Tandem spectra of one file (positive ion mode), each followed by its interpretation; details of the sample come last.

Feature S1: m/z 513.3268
[85.065, 0.25] "C5H9O+";[87.045, 0.54] "C4H7O2+";[88.048, 0.02];[89.060, 0.27] "C4H9O2+";[103.076, 1.00] "C5H11O2+";
[104.079, 0.06];[117.091, 0.09] "C6H13O2+";[129.091, 0.21] "C7H13O2+";[133.086, 0.14];[147.101, 0.21] "C7H15O3+";
[173.117, 0.05] "C9H17O3+"
What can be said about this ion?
Ion formula C24H49O11+; adduct and structure open. Confidence 0.99. RT = 3.5 min

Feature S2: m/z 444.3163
[87.045, 0.03];[87.081, 0.28] "C5H11O+";[89.060, 0.68] "C4H9O2+";[90.063, 0.04];[103.076, 1.00] "C5H11O2+";
[104.079, 0.06];[117.091, 0.07] "C6H13O2+";[123.092, 0.05];[131.107, 0.39] "C7H15O2+";[132.110, 0.03];
[133.086, 0.12];[147.101, 0.34] "C7H15O3+";[148.105, 0.03];[149.071, 0.02];[175.133, 0.15] "C9H19O3+";
[176.136, 0.02];[177.112, 0.05] "C8H17O4+";[385.241, 0.02];[427.289, 0.04] "C20H43O9+ (loss of NH3)";[444.316, 0.18] "C20H46NO9+ (precursor)"
What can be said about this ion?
Ion C20H46NO9+, likely [M+NH4]+ of C20H42O9; structure open. Confidence 1.00. RT = 3.5 min.
Structure candidates for C20H42O9 [M+NH4]+, most likely first: 0.35 CCCOCCOCCOCCOCCOCCOCCOCCOCCOC; 0.08 COCCOCCOCCOCCOCCOCCOCCOCCOC(C)C; 0.57 other

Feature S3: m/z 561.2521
[87.045, 0.04] "C4H7O2+";[89.060, 0.06] "C4H9O2+";[103.076, 1.00] "C5H11O2+";[104.079, 0.03];[123.092, 0.06];
[133.086, 0.03];[147.101, 0.47] "C7H15O3+";[149.071, 0.03];[191.127, 0.03];[209.138, 0.03];
[253.164, 0.02];[561.251, 0.87] "C24H42NaO13+ (precursor)"
What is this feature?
Ion C24H42NaO13+, likely [M+Na]+ of C24H42O13; structure open. Another ion of the same compound would help confirm this. Confidence 0.91. RT = 3.5 min

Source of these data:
Species: Homo sapiens
Mass spectrometer: Q Exactive
Study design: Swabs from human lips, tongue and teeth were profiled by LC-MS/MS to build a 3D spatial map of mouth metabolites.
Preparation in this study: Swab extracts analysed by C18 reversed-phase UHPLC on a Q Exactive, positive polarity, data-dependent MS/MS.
Method: C18 RP-UHPLC, Q Exactive, positive mode
Material: mouth swab
Dataset: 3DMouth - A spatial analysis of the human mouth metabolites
